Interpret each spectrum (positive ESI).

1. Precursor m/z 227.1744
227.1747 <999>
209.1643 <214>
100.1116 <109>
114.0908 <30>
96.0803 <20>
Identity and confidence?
Ion C12H23N2O2+, likely [M+H]+ of C12H22N2O2; structure open. Retention 11.5 min.
Peak assignments: 227.1747 precursor; 209.1643 C12H21N2O+; 114.0908 C6H12NO+; 100.1116 C6H14N+; 96.0803 C6H10N+
Candidates for C12H22N2O2 [M+H]+, with the chance of each: 1,8-diazacyclotetradeca-7,14-diene-7,14-diol, OC1=NCCCCCC(O)=NCCCCC1, p=0.41; 1,8-diazacyclotetradecane-2,7-dione, O=C1CCCCC(=O)NCCCCCCN1, p=0.11; 6-(3,4,5,6-tetrahydro-2H-azepin-7-ylamino)hexanoic acid, O=C(O)CCCCCNC1=NCCCCC1, p=0.06; none of these, p=0.42

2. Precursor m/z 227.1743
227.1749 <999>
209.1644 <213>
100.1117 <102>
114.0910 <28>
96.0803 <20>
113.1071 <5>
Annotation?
The ion is C12H23N2O2+. Retention 11.9 min.
Peak assignments: 227.1749 precursor; 209.1644 C12H21N2O+; 114.0910 C6H12NO+; 100.1117 C6H14N+; 96.0803 C6H10N+

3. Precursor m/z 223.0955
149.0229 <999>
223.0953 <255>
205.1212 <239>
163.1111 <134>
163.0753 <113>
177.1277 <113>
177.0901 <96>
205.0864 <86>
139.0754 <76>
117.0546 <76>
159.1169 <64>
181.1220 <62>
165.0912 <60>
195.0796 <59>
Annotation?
Ion C12H15O4+, likely [M+H]+ of C12H14O4; structure open. Retention 11.7 min.
Peak assignments: 223.0953 precursor; 177.0901 C11H13O2+; 165.0912 C10H13O2+; 163.0753 C10H11O2+; 149.0229 C8H5O3+; 139.0754 C8H11O2+; 117.0546 C5H9O3+
Candidates for C12H14O4 [M+H]+, with the chance of each: Monobutyl phthalate, CCCCOC(=O)c1ccccc1C(=O)O, p=0.46; Diethyl phthalate, CCOC(=O)c1ccccc1C(=O)OCC, p=0.04; none of these, p=0.50

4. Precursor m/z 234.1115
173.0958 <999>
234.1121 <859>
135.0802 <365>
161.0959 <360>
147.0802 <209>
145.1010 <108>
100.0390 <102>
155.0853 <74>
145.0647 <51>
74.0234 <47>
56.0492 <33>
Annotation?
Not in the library, but it fragments like Metaxalone (Cc1cc(C)cc(OCC2CNC(=O)O2)c1) offset by +12.0000 = +C. Likely C13H15NO3, observed as [M+H]+. The link is tentative. Retention 12.4 min.
Peak assignments: 234.1121 precursor; 173.0958 C12H13O+; 161.0959 C11H13O+; 155.0853 C12H11+; 147.0802 C10H11O+; 145.1010 C11H13+; 145.0647 C10H9O+; 135.0802 C9H11O+; 100.0390 C4H6NO2+; 74.0234 C2H4NO2+; 56.0492 C3H6N+

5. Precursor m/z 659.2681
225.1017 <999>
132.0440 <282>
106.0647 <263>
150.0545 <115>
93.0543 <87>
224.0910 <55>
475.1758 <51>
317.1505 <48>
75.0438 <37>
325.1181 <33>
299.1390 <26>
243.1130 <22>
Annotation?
Ion C35H39N4O9+, likely [M+H]+ of C35H38N4O9; structure open. Class: Benzene and substituted derivatives. Retention 12.7 min.
Peak assignments: 225.1017 C14H13N2O+; 224.0910 C11H14NO4+; 150.0545 C8H8NO2+; 132.0440 C8H6NO+; 106.0647 C7H8N+; 93.0543 C3H9O3+
Candidates for C35H38N4O9 [M+H]+, with the chance of each: O=C(Nc1ccc(Cc2ccc(NC(=O)OCC(O)CO)cc2)cc1)Nc1ccc(Cc2ccc(NC(=O)OCC(O)CO)cc2)cc1 (in silico), p=0.20; none of these, p=0.80

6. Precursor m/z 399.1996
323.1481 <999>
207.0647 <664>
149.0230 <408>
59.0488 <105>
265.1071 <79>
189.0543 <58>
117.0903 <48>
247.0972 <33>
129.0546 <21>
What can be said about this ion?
Ion C20H31O8+, likely [M+H]+ of C20H30O8; structure open. Class: Benzene and substituted derivatives. Retention 11.8 min.
Peak assignments: 323.1481 C17H23O6+; 265.1071 C14H17O5+; 207.0647 C11H11O4+; 189.0543 C11H9O3+; 149.0230 C8H5O3+; 117.0903 C6H13O2+; 59.0488 C3H7O+
Candidates for C20H30O8 [M+H]+, with the chance of each: bis[2-(2-hydroxypropoxy)propyl] benzene-1,4-dicarboxylate, CC(O)COC(C)COC(=O)c1ccc(C(=O)OCC(C)OCC(C)O)cc1, p=0.21; CC(O)COCC(C)OC(=O)c1ccc(C(=O)OC(C)COCC(C)O)cc1, p=0.08; bis[3-(3-hydroxypropoxy)propyl] benzene-1,4-dicarboxylate, O=C(OCCCOCCCO)c1ccc(C(=O)OCCCOCCCO)cc1, p=0.06; bis[3-(3-hydroxypropoxy)propyl] benzene-1,3-dicarboxylate, O=C(OCCCOCCCO)c1cccc(C(=O)OCCCOCCCO)c1, p=0.05; none of these, p=0.60

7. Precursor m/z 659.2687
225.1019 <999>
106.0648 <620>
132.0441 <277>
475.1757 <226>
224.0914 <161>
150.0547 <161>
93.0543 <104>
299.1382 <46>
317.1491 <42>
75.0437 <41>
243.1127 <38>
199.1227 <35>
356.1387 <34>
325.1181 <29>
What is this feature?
Ion C35H39N4O9+, likely [M+H]+ of C35H38N4O9; structure open. Class: Benzene and substituted derivatives. Retention 12.3 min.
Peak assignments: 475.1757 C31H25NO4+•; 317.1491 C17H21N2O4+; 299.1382 C17H19N2O3+; 225.1019 C14H13N2O+; 224.0914 C11H14NO4+; 150.0547 C8H8NO2+; 132.0441 C8H6NO+; 106.0648 C7H8N+; 93.0543 C3H9O3+; 75.0437 C3H7O2+
Candidates for C35H38N4O9 [M+H]+, with the chance of each: O=C(Nc1ccc(Cc2ccc(NC(=O)OCC(O)CO)cc2)cc1)Nc1ccc(Cc2ccc(NC(=O)OCC(O)CO)cc2)cc1 (in silico), p=0.20; none of these, p=0.80

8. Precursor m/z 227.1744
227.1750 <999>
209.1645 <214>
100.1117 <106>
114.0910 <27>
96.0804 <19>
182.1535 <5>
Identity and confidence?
The ion is C12H23N2O2+. Retention 11.5 min.
Peak assignments: 227.1750 precursor; 209.1645 C12H21N2O+; 114.0910 C6H12NO+; 100.1117 C6H14N+; 96.0804 C6H10N+

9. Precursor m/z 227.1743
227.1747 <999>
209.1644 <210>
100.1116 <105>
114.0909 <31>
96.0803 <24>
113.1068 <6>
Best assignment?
The ion is C12H23N2O2+. Retention 12.1 min.
Peak assignments: 227.1747 precursor; 209.1644 C12H21N2O+; 114.0909 C6H12NO+; 100.1116 C6H14N+; 96.0803 C6H10N+

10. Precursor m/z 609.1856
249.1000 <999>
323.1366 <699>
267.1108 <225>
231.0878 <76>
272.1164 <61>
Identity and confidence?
Unknown. Retention 11.6 min.

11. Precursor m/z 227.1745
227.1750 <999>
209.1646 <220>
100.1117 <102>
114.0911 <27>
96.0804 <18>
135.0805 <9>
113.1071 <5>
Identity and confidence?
The ion is C12H23N2O2+. Retention 12.3 min.
Peak assignments: 227.1750 precursor; 209.1646 C12H21N2O+; 114.0911 C6H12NO+; 100.1117 C6H14N+; 96.0804 C6H10N+

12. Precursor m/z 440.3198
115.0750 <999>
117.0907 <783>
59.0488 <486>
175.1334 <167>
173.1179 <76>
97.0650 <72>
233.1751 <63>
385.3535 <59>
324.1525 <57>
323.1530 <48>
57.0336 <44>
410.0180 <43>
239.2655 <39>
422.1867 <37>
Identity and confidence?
Ion C21H46NO8+, likely [M+NH4]+ of C21H42O8; structure open. Class: Organooxygen compounds. Retention 11.5 min.
Peak assignments: 117.0907 C6H13O2+; 115.0750 C6H11O2+; 97.0650 C6H9O+; 59.0488 C3H7O+; 57.0336 C3H5O+
Candidates for C21H42O8 [M+NH4]+, with the chance of each: CC(O)COC(C)COC(C)COC(C)COC(C)COC(C)COCC1CO1 (in silico), p=0.10; CC(=O)COC(C)COC(C)COC(C)COC(C)COC(C)COC(C)CO (in silico), p=0.03; none of these, p=0.87

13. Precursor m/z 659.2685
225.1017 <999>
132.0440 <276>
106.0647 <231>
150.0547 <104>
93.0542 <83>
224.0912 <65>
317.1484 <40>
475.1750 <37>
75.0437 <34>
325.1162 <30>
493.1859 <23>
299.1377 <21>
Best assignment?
Ion C35H39N4O9+, likely [M+H]+ of C35H38N4O9; structure open. Class: Benzene and substituted derivatives. Retention 12.7 min.
Peak assignments: 317.1484 C17H21N2O4+; 225.1017 C14H13N2O+; 224.0912 C11H14NO4+; 150.0547 C8H8NO2+; 132.0440 C8H6NO+; 106.0647 C7H8N+; 93.0542 C3H9O3+
Candidates for C35H38N4O9 [M+H]+, with the chance of each: O=C(Nc1ccc(Cc2ccc(NC(=O)OCC(O)CO)cc2)cc1)Nc1ccc(Cc2ccc(NC(=O)OCC(O)CO)cc2)cc1 (in silico), p=0.20; none of these, p=0.80

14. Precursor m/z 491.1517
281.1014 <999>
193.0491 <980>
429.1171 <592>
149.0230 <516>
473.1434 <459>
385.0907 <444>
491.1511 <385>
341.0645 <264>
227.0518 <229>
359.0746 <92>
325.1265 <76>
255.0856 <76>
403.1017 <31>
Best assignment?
The ion is C24H27O11+. Class: Carboxylic acids and derivatives. Retention 11.3 min.
Peak assignments: 491.1511 precursor; 473.1434 C24H25O10+; 429.1171 C22H21O9+; 385.0907 C20H17O8+; 359.0746 C18H15O8+; 341.0645 C18H13O7+; 325.1265 C16H21O7+; 281.1014 C14H17O6+; 255.0856 C12H15O6+; 193.0491 C10H9O4+; 149.0230 C8H5O3+

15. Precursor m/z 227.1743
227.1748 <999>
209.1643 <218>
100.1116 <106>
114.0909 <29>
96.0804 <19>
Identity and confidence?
Ion C12H23N2O2+, likely [M+H]+ of C12H22N2O2; structure open. Retention 11.7 min.
Peak assignments: 227.1748 precursor; 209.1643 C12H21N2O+; 114.0909 C6H12NO+; 100.1116 C6H14N+; 96.0804 C6H10N+
Candidates for C12H22N2O2 [M+H]+, with the chance of each: 1,8-diazacyclotetradeca-7,14-diene-7,14-diol, OC1=NCCCCCC(O)=NCCCCC1, p=0.41; 1,8-diazacyclotetradecane-2,7-dione, O=C1CCCCC(=O)NCCCCCCN1, p=0.11; 6-(3,4,5,6-tetrahydro-2H-azepin-7-ylamino)hexanoic acid, O=C(O)CCCCCNC1=NCCCCC1, p=0.06; none of these, p=0.42

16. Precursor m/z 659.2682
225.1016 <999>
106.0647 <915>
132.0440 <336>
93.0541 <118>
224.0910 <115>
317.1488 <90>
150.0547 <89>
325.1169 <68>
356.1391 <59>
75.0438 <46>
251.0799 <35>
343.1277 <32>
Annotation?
Ion C35H39N4O9+, likely [M+H]+ of C35H38N4O9; structure open. Class: Benzene and substituted derivatives. Retention 11.6 min.
Peak assignments: 356.1391 C22H18N3O2+; 325.1169 C18H17N2O4+; 317.1488 C17H21N2O4+; 225.1016 C14H13N2O+; 224.0910 C11H14NO4+; 150.0547 C8H8NO2+; 132.0440 C8H6NO+; 106.0647 C7H8N+; 93.0541 C3H9O3+; 75.0438 C3H7O2+
Candidates for C35H38N4O9 [M+H]+, with the chance of each: O=C(Nc1ccc(Cc2ccc(NC(=O)OCC(O)CO)cc2)cc1)Nc1ccc(Cc2ccc(NC(=O)OCC(O)CO)cc2)cc1 (in silico), p=0.20; none of these, p=0.80

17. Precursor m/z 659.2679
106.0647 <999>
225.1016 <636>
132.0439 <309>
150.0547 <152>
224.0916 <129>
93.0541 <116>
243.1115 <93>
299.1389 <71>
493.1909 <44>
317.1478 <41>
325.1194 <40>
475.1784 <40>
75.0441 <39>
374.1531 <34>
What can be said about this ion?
Ion C35H39N4O9+, likely [M+H]+ of C35H38N4O9; structure open. Class: Benzene and substituted derivatives. Retention 12.1 min.
Peak assignments: 317.1478 C17H21N2O4+; 299.1389 C17H19N2O3+; 243.1115 C14H15N2O2+; 225.1016 C14H13N2O+; 224.0916 C11H14NO4+; 150.0547 C8H8NO2+; 132.0439 C8H6NO+; 106.0647 C7H8N+; 93.0541 C3H9O3+
Candidates for C35H38N4O9 [M+H]+, with the chance of each: O=C(Nc1ccc(Cc2ccc(NC(=O)OCC(O)CO)cc2)cc1)Nc1ccc(Cc2ccc(NC(=O)OCC(O)CO)cc2)cc1 (in silico), p=0.20; none of these, p=0.80

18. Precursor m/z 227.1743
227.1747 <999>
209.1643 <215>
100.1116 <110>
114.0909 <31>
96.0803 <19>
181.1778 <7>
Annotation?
Ion C12H23N2O2+, likely [M+H]+ of C12H22N2O2; structure open. Retention 11.3 min.
Peak assignments: 227.1747 precursor; 209.1643 C12H21N2O+; 114.0909 C6H12NO+; 100.1116 C6H14N+; 96.0803 C6H10N+
Candidates for C12H22N2O2 [M+H]+, with the chance of each: 1,8-diazacyclotetradeca-7,14-diene-7,14-diol, OC1=NCCCCCC(O)=NCCCCC1, p=0.41; 1,8-diazacyclotetradecane-2,7-dione, O=C1CCCCC(=O)NCCCCCCN1, p=0.11; 6-(3,4,5,6-tetrahydro-2H-azepin-7-ylamino)hexanoic acid, O=C(O)CCCCCNC1=NCCCCC1, p=0.06; none of these, p=0.42

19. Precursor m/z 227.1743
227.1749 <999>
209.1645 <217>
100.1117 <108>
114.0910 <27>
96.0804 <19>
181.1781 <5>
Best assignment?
Ion C12H23N2O2+, likely [M+H]+ of C12H22N2O2; structure open. Retention 11.3 min.
Peak assignments: 227.1749 precursor; 209.1645 C12H21N2O+; 114.0910 C6H12NO+; 100.1117 C6H14N+; 96.0804 C6H10N+
Candidates for C12H22N2O2 [M+H]+, with the chance of each: 1,8-diazacyclotetradeca-7,14-diene-7,14-diol, OC1=NCCCCCC(O)=NCCCCC1, p=0.41; 1,8-diazacyclotetradecane-2,7-dione, O=C1CCCCC(=O)NCCCCCCN1, p=0.11; 6-(3,4,5,6-tetrahydro-2H-azepin-7-ylamino)hexanoic acid, O=C(O)CCCCCNC1=NCCCCC1, p=0.06; none of these, p=0.42

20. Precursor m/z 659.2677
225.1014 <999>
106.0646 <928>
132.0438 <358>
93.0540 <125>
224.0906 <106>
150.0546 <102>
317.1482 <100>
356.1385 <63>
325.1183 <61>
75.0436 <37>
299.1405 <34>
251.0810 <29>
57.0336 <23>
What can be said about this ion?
Ion C35H39N4O9+, likely [M+H]+ of C35H38N4O9; structure open. Class: Benzene and substituted derivatives. Retention 11.7 min.
Peak assignments: 356.1385 C22H18N3O2+; 325.1183 C18H17N2O4+; 317.1482 C17H21N2O4+; 225.1014 C14H13N2O+; 224.0906 C11H14NO4+; 150.0546 C8H8NO2+; 132.0438 C8H6NO+; 106.0646 C7H8N+; 93.0540 C3H9O3+
Candidates for C35H38N4O9 [M+H]+, with the chance of each: O=C(Nc1ccc(Cc2ccc(NC(=O)OCC(O)CO)cc2)cc1)Nc1ccc(Cc2ccc(NC(=O)OCC(O)CO)cc2)cc1 (in silico), p=0.20; none of these, p=0.80

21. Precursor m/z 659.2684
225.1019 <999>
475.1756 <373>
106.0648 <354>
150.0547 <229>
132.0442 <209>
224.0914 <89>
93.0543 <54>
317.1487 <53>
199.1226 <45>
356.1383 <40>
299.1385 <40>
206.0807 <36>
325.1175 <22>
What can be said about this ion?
Ion C35H39N4O9+, likely [M+H]+ of C35H38N4O9; structure open. Class: Benzene and substituted derivatives. Retention 12.3 min.
Peak assignments: 475.1756 C31H25NO4+•; 356.1383 C22H18N3O2+; 317.1487 C17H21N2O4+; 299.1385 C17H19N2O3+; 225.1019 C14H13N2O+; 224.0914 C11H14NO4+; 199.1226 C13H15N2+; 150.0547 C8H8NO2+; 132.0442 C8H6NO+; 106.0648 C7H8N+; 93.0543 C3H9O3+
Candidates for C35H38N4O9 [M+H]+, with the chance of each: O=C(Nc1ccc(Cc2ccc(NC(=O)OCC(O)CO)cc2)cc1)Nc1ccc(Cc2ccc(NC(=O)OCC(O)CO)cc2)cc1 (in silico), p=0.20; none of these, p=0.80

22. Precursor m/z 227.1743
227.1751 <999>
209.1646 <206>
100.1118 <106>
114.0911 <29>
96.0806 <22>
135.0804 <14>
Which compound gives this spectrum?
The ion is C12H23N2O2+. Retention 12.4 min.
Peak assignments: 227.1751 precursor; 209.1646 C12H21N2O+; 135.0804 C9H11O+; 114.0911 C6H12NO+; 100.1118 C6H14N+; 96.0806 C6H10N+

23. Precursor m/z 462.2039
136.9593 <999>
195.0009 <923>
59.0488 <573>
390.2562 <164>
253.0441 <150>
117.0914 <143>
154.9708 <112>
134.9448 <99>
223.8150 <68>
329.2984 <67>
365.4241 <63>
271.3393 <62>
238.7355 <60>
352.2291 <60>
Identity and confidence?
Unassigned. Retention 11.4 min.

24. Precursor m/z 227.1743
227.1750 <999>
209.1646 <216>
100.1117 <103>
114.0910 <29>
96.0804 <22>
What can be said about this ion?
Ion C12H23N2O2+, likely [M+H]+ of C12H22N2O2; structure open. Retention 12.1 min.
Peak assignments: 227.1750 precursor; 209.1646 C12H21N2O+; 114.0910 C6H12NO+; 100.1117 C6H14N+; 96.0804 C6H10N+
Candidates for C12H22N2O2 [M+H]+, with the chance of each: 1,8-diazacyclotetradeca-7,14-diene-7,14-diol, OC1=NCCCCCC(O)=NCCCCC1, p=0.41; 1,8-diazacyclotetradecane-2,7-dione, O=C1CCCCC(=O)NCCCCCCN1, p=0.11; 6-(3,4,5,6-tetrahydro-2H-azepin-7-ylamino)hexanoic acid, O=C(O)CCCCCNC1=NCCCCC1, p=0.06; none of these, p=0.42

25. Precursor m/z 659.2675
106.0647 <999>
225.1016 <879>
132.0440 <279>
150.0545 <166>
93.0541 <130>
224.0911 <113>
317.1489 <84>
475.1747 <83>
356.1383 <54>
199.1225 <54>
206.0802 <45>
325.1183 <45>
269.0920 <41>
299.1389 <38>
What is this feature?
Ion C35H39N4O9+, likely [M+H]+ of C35H38N4O9; structure open. Class: Benzene and substituted derivatives. Retention 11.8 min.
Peak assignments: 475.1747 C28H27O7+; 356.1383 C22H18N3O2+; 325.1183 C18H17N2O4+; 317.1489 C17H21N2O4+; 269.0920 C15H13N2O3+; 225.1016 C14H13N2O+; 224.0911 C11H14NO4+; 206.0802 C11H12NO3+; 199.1225 C13H15N2+; 150.0545 C8H8NO2+; 132.0440 C8H6NO+; 106.0647 C7H8N+; 93.0541 C3H9O3+
Candidates for C35H38N4O9 [M+H]+, with the chance of each: O=C(Nc1ccc(Cc2ccc(NC(=O)OCC(O)CO)cc2)cc1)Nc1ccc(Cc2ccc(NC(=O)OCC(O)CO)cc2)cc1 (in silico), p=0.20; none of these, p=0.80

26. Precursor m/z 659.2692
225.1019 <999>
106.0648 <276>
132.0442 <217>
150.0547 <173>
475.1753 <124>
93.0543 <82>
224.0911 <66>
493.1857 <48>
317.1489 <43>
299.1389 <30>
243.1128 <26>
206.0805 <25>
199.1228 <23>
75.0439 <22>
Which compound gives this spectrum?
Ion C35H39N4O9+, likely [M+H]+ of C35H38N4O9; structure open. Class: Benzene and substituted derivatives. Retention 12.5 min.
Peak assignments: 475.1753 C28H27O7+; 317.1489 C17H21N2O4+; 225.1019 C14H13N2O+; 224.0911 C11H14NO4+; 150.0547 C8H8NO2+; 132.0442 C8H6NO+; 106.0648 C7H8N+; 93.0543 C3H9O3+
Candidates for C35H38N4O9 [M+H]+, with the chance of each: O=C(Nc1ccc(Cc2ccc(NC(=O)OCC(O)CO)cc2)cc1)Nc1ccc(Cc2ccc(NC(=O)OCC(O)CO)cc2)cc1 (in silico), p=0.20; none of these, p=0.80

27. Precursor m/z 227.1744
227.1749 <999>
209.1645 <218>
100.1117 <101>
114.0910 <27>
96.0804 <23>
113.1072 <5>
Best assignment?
Ion C12H23N2O2+, likely [M+H]+ of C12H22N2O2; structure open. Retention 11.9 min.
Peak assignments: 227.1749 precursor; 209.1645 C12H21N2O+; 114.0910 C6H12NO+; 100.1117 C6H14N+; 96.0804 C6H10N+
Candidates for C12H22N2O2 [M+H]+, with the chance of each: 1,8-diazacyclotetradeca-7,14-diene-7,14-diol, OC1=NCCCCCC(O)=NCCCCC1, p=0.41; 1,8-diazacyclotetradecane-2,7-dione, O=C1CCCCC(=O)NCCCCCCN1, p=0.11; 6-(3,4,5,6-tetrahydro-2H-azepin-7-ylamino)hexanoic acid, O=C(O)CCCCCNC1=NCCCCC1, p=0.06; none of these, p=0.42

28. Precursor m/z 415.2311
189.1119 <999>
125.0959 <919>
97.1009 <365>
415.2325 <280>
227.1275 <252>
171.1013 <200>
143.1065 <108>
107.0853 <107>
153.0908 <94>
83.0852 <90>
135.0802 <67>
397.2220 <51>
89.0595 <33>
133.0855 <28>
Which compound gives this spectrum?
The ion is C21H35O8+. Retention 12.5 min.
Peak assignments: 415.2325 precursor; 397.2220 C21H33O7+; 227.1275 C12H19O4+; 189.1119 C9H17O4+; 171.1013 C9H15O3+; 153.0908 C9H13O2+; 143.1065 C8H15O2+; 135.0802 C9H11O+; 125.0959 C8H13O+; 107.0853 C8H11+; 97.1009 C7H13+; 83.0852 C6H11+

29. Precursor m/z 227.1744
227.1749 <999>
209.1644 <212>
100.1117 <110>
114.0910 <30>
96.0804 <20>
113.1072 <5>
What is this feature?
Ion C12H23N2O2+, likely [M+H]+ of C12H22N2O2; structure open. Retention 11.7 min.
Peak assignments: 227.1749 precursor; 209.1644 C12H21N2O+; 114.0910 C6H12NO+; 100.1117 C6H14N+; 96.0804 C6H10N+
Candidates for C12H22N2O2 [M+H]+, with the chance of each: 1,8-diazacyclotetradeca-7,14-diene-7,14-diol, OC1=NCCCCCC(O)=NCCCCC1, p=0.41; 1,8-diazacyclotetradecane-2,7-dione, O=C1CCCCC(=O)NCCCCCCN1, p=0.11; 6-(3,4,5,6-tetrahydro-2H-azepin-7-ylamino)hexanoic acid, O=C(O)CCCCCNC1=NCCCCC1, p=0.06; none of these, p=0.42

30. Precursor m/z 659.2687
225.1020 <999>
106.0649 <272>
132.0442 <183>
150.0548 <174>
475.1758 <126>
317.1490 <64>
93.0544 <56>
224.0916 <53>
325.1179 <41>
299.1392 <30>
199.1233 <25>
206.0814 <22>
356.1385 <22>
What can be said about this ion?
Ion C35H39N4O9+, likely [M+H]+ of C35H38N4O9; structure open. Class: Benzene and substituted derivatives. Retention 12.5 min.
Peak assignments: 475.1758 C31H25NO4+•; 325.1179 C18H17N2O4+; 317.1490 C17H21N2O4+; 225.1020 C14H13N2O+; 224.0916 C11H14NO4+; 150.0548 C8H8NO2+; 132.0442 C8H6NO+; 106.0649 C7H8N+; 93.0544 C3H9O3+
Candidates for C35H38N4O9 [M+H]+, with the chance of each: O=C(Nc1ccc(Cc2ccc(NC(=O)OCC(O)CO)cc2)cc1)Nc1ccc(Cc2ccc(NC(=O)OCC(O)CO)cc2)cc1 (in silico), p=0.20; none of these, p=0.80

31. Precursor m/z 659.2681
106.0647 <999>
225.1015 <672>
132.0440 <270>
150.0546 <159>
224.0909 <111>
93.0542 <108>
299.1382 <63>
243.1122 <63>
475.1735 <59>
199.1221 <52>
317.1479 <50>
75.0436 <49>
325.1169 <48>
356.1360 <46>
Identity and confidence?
Ion C35H39N4O9+, likely [M+H]+ of C35H38N4O9; structure open. Class: Benzene and substituted derivatives. Retention 12.0 min.
Peak assignments: 475.1735 C28H27O7+; 325.1169 C18H17N2O4+; 317.1479 C17H21N2O4+; 299.1382 C17H19N2O3+; 243.1122 C14H15N2O2+; 225.1015 C14H13N2O+; 224.0909 C11H14NO4+; 199.1221 C13H15N2+; 150.0546 C8H8NO2+; 132.0440 C8H6NO+; 106.0647 C7H8N+; 93.0542 C3H9O3+; 75.0436 C3H7O2+
Candidates for C35H38N4O9 [M+H]+, with the chance of each: O=C(Nc1ccc(Cc2ccc(NC(=O)OCC(O)CO)cc2)cc1)Nc1ccc(Cc2ccc(NC(=O)OCC(O)CO)cc2)cc1 (in silico), p=0.20; none of these, p=0.80

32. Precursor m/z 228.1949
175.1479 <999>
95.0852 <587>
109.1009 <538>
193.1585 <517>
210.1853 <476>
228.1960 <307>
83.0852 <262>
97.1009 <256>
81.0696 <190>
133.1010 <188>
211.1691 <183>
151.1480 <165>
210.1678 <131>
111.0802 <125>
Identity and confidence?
The ion is C13H26NO2+. Class: Fatty Acyls. Retention 12.5 min.
Peak assignments: 228.1960 precursor; 211.1691 C13H23O2+; 210.1853 C13H24NO+; 193.1585 C13H21O+; 175.1479 C13H19+; 151.1480 C11H19+; 133.1010 C10H13+; 111.0802 C7H11O+; 109.1009 C8H13+; 97.1009 C7H13+; 95.0852 C7H11+; 83.0852 C6H11+; 81.0696 C6H9+

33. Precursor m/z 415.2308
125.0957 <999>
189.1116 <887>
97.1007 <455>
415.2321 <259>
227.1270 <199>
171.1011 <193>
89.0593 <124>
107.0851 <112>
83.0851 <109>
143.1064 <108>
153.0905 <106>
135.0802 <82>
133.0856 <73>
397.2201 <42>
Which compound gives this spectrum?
The ion is C21H35O8+. Retention 12.3 min.
Peak assignments: 415.2321 precursor; 397.2201 C21H33O7+; 227.1270 C12H19O4+; 189.1116 C9H17O4+; 171.1011 C9H15O3+; 153.0905 C9H13O2+; 143.1064 C8H15O2+; 135.0802 C9H11O+; 133.0856 C6H13O3+; 125.0957 C8H13O+; 107.0851 C8H11+; 97.1007 C7H13+; 89.0593 C4H9O2+; 83.0851 C6H11+

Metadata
Instrument: LTQ Orbitrap Elite
Sample metadata: run type: blank
Data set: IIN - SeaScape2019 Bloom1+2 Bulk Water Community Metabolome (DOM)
